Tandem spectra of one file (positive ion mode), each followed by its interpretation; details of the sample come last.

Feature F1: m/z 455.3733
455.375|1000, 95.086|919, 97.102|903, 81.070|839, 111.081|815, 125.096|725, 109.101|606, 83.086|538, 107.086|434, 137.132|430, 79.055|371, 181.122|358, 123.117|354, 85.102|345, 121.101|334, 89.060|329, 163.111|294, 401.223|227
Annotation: Ion formula probably C27H51O5+. This ion alone may not settle the call. Estimated probability 0.81. Elutes at 5.9 min.
Annotated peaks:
455.375 C27H51O5+ precursor
181.122 C11H17O2+
163.111 C11H15O+
137.132 C10H17+
123.117 C9H15+
121.101 C9H13+
111.081 C7H11O+
109.101 C8H13+
107.086 C8H11+
97.102 C7H13+
95.086 C7H11+
85.102 C6H13+
83.086 C6H11+
81.070 C6H9+
79.055 C6H7+

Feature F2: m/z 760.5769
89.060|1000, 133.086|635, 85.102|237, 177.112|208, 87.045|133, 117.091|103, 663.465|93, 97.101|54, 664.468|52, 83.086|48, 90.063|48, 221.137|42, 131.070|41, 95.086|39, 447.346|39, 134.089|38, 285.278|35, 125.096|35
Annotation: Ion C38H82NO13+, likely [M+NH4]+ of C38H78O13; structure open. Likely class: Organooxygen compounds. Estimated probability 0.96. Elutes at 5.7 min.
Structure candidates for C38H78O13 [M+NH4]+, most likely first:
CCCCCCCCCCCCCCOCCOCCOCCOCCOCCOCCOCCOCCOCCOCCOCCOCCO 0.30
not listed 0.70
Annotated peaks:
177.112 C8H17O4+
133.086 C6H13O3+
131.070 C6H11O3+
117.091 C6H13O2+
97.101 C7H13+
89.060 C4H9O2+
87.045 C4H7O2+
85.102 C6H13+
83.086 C6H11+

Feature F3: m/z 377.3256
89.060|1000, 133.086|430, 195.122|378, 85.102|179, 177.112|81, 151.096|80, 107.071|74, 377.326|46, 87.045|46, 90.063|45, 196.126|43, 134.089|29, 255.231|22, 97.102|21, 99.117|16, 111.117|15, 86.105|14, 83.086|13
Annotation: Ion C21H45O5+, likely [M+H]+ of C21H44O5; structure open. Likely class: Organooxygen compounds. Estimated probability 1.00. Elutes at 5.7 min.
Structure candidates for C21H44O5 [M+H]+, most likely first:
2-[2-[2-(2-tridecoxyethoxy)ethoxy]ethoxy]ethanol, CCCCCCCCCCCCCOCCOCCOCCOCCO 0.43
2-[2-[2-[2-(11-methyldodecoxy)ethoxy]ethoxy]ethoxy]ethanol, CC(C)CCCCCCCCCCOCCOCCOCCOCCO 0.05
not listed 0.52
Annotated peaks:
377.326 C21H45O5+ precursor
195.122 C8H19O5+
151.096 C6H15O4+
107.071 C4H11O3+
87.045 C4H7O2+
85.102 C6H13+

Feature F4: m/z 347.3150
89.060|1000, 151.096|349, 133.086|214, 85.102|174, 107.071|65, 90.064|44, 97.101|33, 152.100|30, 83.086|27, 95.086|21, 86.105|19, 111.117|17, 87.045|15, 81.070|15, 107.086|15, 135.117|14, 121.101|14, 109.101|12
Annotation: Composition C20H43O4+; not identified further. Estimated probability 1.00. Elutes at 5.9 min.
Annotated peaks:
151.096 C6H15O4+
107.071 C4H11O3+
85.102 C6H13+

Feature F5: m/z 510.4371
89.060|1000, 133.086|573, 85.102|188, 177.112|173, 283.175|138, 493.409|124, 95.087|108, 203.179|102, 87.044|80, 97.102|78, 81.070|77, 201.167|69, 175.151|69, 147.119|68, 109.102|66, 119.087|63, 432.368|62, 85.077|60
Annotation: Ion C27H60NO7+, likely [M+NH4]+ of C27H56O7; structure open. Estimated probability 0.94. Elutes at 5.9 min.
Structure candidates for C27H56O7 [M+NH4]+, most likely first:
CCCCCCCCCCCCCCCOCCOCCOCCOCCOCCOCCO 0.50
not listed 0.50
Annotated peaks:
493.409 C27H57O7+
432.368 C24H50NO5+
283.175 C12H27O7+
203.179 C15H23+
109.102 C8H13+
97.102 C7H13+
87.044 C4H7O2+
85.102 C6H13+
81.070 C6H9+

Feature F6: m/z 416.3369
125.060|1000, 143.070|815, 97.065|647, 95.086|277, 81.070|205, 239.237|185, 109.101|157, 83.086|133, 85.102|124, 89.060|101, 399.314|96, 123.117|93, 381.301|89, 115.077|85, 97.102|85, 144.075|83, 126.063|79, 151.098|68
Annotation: Composition C23H46NO5+; not identified further. Likely class: Fatty Acyls. Estimated probability 1.00. Elutes at 5.8 min.
Annotated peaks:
381.301 C23H41O4+
239.237 C16H31O+
143.070 C7H11O3+
125.060 C7H9O2+
123.117 C9H15+
109.101 C8H13+
97.102 C7H13+
97.065 C6H9O+
95.086 C7H11+
85.102 C6H13+
83.086 C6H11+
81.070 C6H9+

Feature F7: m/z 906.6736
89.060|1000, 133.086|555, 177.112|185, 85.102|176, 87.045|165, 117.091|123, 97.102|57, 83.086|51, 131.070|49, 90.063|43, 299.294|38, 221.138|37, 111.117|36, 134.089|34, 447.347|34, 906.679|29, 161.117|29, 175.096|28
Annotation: Ion C45H96NO16+, likely [M+NH4]+ of C45H92O16; structure open. Estimated probability 0.93. Elutes at 5.8 min.
Structure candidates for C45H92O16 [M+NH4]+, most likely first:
CCCCCCCCCCCCCCCOCCOCCOCCOCCOCCOCCOCCOCCOCCOCCOCCOCCOCCOCCOCCO 0.22
not listed 0.78
Annotated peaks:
906.679 C45H96NO16+ precursor
177.112 C8H17O4+
133.086 C6H13O3+
131.070 C6H11O3+
117.091 C6H13O2+
97.102 C7H13+
89.060 C4H9O2+
87.045 C4H7O2+
85.102 C6H13+
83.086 C6H11+

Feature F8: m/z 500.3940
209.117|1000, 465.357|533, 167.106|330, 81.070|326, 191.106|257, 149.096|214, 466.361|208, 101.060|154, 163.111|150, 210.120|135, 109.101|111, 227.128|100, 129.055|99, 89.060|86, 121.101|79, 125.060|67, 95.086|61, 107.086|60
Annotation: Composition C28H54NO6+; not identified further. Estimated probability 1.00. Elutes at 6.0 min.
Annotated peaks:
465.357 C28H49O5+
227.128 C12H19O4+
209.117 C12H17O3+
191.106 C12H15O2+
167.106 C10H15O2+
163.111 C11H15O+
149.096 C10H13O+
129.055 C6H9O3+
125.060 C7H9O2+
121.101 C9H13+
109.101 C8H13+
107.086 C8H11+
101.060 C5H9O2+
95.086 C7H11+
81.070 C6H9+

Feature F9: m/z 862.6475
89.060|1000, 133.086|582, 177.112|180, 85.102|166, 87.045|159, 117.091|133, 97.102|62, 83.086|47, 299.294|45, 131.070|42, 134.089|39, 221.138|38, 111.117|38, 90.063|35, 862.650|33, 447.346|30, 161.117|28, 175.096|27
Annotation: Ion C43H92NO15+, likely [M+NH4]+ of C43H88O15; structure open. Likely class: Organooxygen compounds. Estimated probability 0.96. Elutes at 5.8 min.
Structure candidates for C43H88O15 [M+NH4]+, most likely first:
CCCCCCCCCCCCCCCOCCOCCOCCOCCOCCOCCOCCOCCOCCOCCOCCOCCOCCOCCO 0.30
not listed 0.70
Annotated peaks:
862.650 C43H92NO15+ precursor
299.294 C19H39O2+
177.112 C8H17O4+
133.086 C6H13O3+
131.070 C6H11O3+
117.091 C6H13O2+
97.102 C7H13+
89.060 C4H9O2+
87.045 C4H7O2+
85.102 C6H13+
83.086 C6H11+

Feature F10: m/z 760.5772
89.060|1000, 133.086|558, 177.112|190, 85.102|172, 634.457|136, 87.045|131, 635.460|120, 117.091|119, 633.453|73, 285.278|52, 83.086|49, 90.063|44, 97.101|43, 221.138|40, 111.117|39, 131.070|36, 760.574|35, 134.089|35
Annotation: Ion C38H82NO13+, likely [M+NH4]+ of C38H78O13; structure open. Estimated probability 0.96. Elutes at 6.1 min.
Structure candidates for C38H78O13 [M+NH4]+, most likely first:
CCCCCCCCCCCCCCOCCOCCOCCOCCOCCOCCOCCOCCOCCOCCOCCOCCO 0.30
not listed 0.70
Annotated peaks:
760.574 C38H82NO13+ precursor
285.278 C18H37O2+
221.138 C10H21O5+
177.112 C8H17O4+
133.086 C6H13O3+
117.091 C6H13O2+
97.101 C7H13+
89.060 C4H9O2+
87.045 C4H7O2+
85.102 C6H13+
83.086 C6H11+

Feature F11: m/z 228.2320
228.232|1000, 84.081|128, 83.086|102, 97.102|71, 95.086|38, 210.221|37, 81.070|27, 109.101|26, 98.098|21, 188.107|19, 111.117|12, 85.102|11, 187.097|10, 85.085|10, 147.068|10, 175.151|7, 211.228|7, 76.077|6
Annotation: Composition C14H30NO+; not identified further. Estimated probability 1.00. Elutes at 5.7 min.
Annotated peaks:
228.232 C14H30NO+ precursor
210.221 C14H28N+
111.117 C8H15+
109.101 C8H13+
97.102 C7H13+
95.086 C7H11+
85.102 C6H13+
84.081 C5H10N+
83.086 C6H11+
81.070 C6H9+

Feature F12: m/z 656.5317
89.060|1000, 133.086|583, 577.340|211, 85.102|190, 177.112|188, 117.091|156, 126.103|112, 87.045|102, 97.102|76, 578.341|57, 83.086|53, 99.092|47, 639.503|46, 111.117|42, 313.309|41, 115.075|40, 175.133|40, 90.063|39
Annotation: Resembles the [M+NH4]+ spectrum of Polidocanol (CCCCCCCCCCCCOCCOCCOCCOCCOCCOCCOCCOCCOCCO, m/z 600.4681); the precursor differs by +C4H8. Ion C34H74NO10+, neutral C34H70O10. Treat the relationship as a lead only. Elutes at 6.0 min.
Annotated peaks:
639.503 C34H71O10+
313.309 C20H41O2+
117.091 C6H13O2+
111.117 C8H15+
97.102 C7H13+
87.045 C4H7O2+
85.102 C6H13+
83.086 C6H11+

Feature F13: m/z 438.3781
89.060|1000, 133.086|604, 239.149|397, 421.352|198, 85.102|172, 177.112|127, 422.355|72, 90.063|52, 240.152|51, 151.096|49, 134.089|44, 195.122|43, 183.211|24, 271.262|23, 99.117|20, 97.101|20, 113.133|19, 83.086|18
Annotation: Ion C23H52NO6+, likely [M+NH4]+ of C23H48O6; structure open. Estimated probability 0.99. Elutes at 5.7 min.
Structure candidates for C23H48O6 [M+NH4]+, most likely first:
2-[2-[2-[2-(2-tridecoxyethoxy)ethoxy]ethoxy]ethoxy]ethanol, CCCCCCCCCCCCCOCCOCCOCCOCCOCCO 0.30
not listed 0.70
Annotated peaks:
421.352 C23H49O6+
239.149 C10H23O6+
195.122 C8H19O5+
151.096 C6H15O4+
85.102 C6H13+

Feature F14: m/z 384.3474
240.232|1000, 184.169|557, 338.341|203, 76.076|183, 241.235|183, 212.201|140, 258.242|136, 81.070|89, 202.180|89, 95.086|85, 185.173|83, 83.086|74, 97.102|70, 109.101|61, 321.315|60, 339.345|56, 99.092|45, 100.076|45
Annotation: Ion C23H46NO3+, likely [M+H]+ of C23H45NO3; structure open. Estimated probability 0.78. Elutes at 5.9 min.
Annotated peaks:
338.341 C22H44NO+
321.315 C22H41O+
258.242 C15H32NO2+
240.232 C15H30NO+
212.201 C13H26NO+
202.180 C11H24NO2+
184.169 C11H22NO+
109.101 C8H13+
100.076 C5H10NO+
97.102 C7H13+
95.086 C7H11+
83.086 C6H11+
81.070 C6H9+
76.076 C3H10NO+

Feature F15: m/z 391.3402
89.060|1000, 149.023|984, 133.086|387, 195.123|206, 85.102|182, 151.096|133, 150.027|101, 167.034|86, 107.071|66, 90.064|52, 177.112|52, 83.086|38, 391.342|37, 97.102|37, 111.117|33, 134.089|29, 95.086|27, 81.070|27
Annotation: Composition C22H47O5+; not identified further. Likely class: Organooxygen compounds. May be an in-source fragment. Estimated probability 1.00. Elutes at 6.0 min.
Annotated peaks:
391.342 C22H47O5+ precursor
195.123 C8H19O5+
151.096 C6H15O4+
107.071 C4H11O3+
85.102 C6H13+

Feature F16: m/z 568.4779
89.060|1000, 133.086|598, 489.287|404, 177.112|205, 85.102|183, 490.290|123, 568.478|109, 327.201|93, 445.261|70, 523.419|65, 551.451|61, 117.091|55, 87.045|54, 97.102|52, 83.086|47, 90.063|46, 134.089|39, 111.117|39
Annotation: Ion C30H66NO8+, likely [M+NH4]+ of C30H62O8; structure open. Estimated probability 0.97. Elutes at 6.0 min.
Structure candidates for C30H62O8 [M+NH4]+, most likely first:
CCCCCCCCCCCCCCCCOCCOCCOCCOCCOCCOCCOCCO 0.48
not listed 0.52
Annotated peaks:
568.478 C30H66NO8+ precursor
551.451 C30H63O8+
523.419 C28H59O8+
327.201 C14H31O8+
117.091 C6H13O2+
97.102 C7H13+
87.045 C4H7O2+
85.102 C6H13+
83.086 C6H11+

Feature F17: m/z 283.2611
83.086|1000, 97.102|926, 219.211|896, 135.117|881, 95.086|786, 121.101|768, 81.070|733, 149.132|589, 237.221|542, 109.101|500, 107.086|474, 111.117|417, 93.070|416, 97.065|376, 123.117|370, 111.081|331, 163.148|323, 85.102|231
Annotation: Composition C18H35O2+; not identified further. Estimated probability 1.00. Elutes at 5.7 min.
Annotated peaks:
237.221 C16H29O+
219.211 C16H27+
149.132 C11H17+
135.117 C10H15+
123.117 C9H15+
121.101 C9H13+
111.117 C8H15+
111.081 C7H11O+
109.101 C8H13+
107.086 C8H11+
97.102 C7H13+
97.065 C6H9O+
95.086 C7H11+
93.070 C7H9+
85.102 C6H13+
83.086 C6H11+
81.070 C6H9+

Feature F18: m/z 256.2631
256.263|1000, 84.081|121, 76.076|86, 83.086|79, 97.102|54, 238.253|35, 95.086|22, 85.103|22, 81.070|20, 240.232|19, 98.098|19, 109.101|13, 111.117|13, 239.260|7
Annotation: Ion C16H34NO+, likely [M+H]+ of C16H33NO; structure open. Estimated probability 0.81. Elutes at 5.9 min.
Annotated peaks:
256.263 C16H34NO+ precursor
240.232 C15H30NO+
238.253 C16H32N+
111.117 C8H15+
109.101 C8H13+
97.102 C7H13+
95.086 C7H11+
84.081 C5H10N+
83.086 C6H11+
81.070 C6H9+
76.076 C3H10NO+

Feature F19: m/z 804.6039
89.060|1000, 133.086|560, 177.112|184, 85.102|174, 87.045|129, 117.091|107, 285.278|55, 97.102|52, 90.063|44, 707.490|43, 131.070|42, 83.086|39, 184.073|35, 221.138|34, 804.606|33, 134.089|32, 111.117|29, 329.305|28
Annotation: Ion C40H86NO14+, likely [M+NH4]+ of C40H82O14; structure open. Estimated probability 0.93. Elutes at 5.7 min.
Structure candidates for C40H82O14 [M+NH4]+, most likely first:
CCCCCCCCCCCCCCOCCOCCOCCOCCOCCOCCOCCOCCOCCOCCOCCOCCOCCO 0.49
not listed 0.51
Annotated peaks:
804.606 C40H86NO14+ precursor
285.278 C18H37O2+
177.112 C8H17O4+
133.086 C6H13O3+
131.070 C6H11O3+
117.091 C6H13O2+
97.102 C7H13+
89.060 C4H9O2+
87.045 C4H7O2+
85.102 C6H13+

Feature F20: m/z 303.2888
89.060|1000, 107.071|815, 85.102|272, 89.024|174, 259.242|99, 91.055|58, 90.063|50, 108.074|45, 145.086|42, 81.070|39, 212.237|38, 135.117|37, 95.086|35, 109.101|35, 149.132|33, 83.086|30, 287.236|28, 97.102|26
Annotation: Ion C18H39O3+, likely [M+H]+ of C18H38O3; structure open. Estimated probability 0.95. Elutes at 5.8 min.
Structure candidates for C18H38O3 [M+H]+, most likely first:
2-(2-tetradecoxyethoxy)ethanol, CCCCCCCCCCCCCCOCCOCCO 0.52
not listed 0.48
Annotated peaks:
107.071 C4H11O3+
85.102 C6H13+

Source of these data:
Source given for the study: drinking fountain
Mass spectrometer: Q Exactive
Preparation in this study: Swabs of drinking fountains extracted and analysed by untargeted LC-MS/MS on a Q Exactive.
Setting: public drinking fountain
Material: drinking fountain swab
Title: Wide MS Course Human Habitat Group 5
Keywords: Metabolomics, Meta-metabolimcs
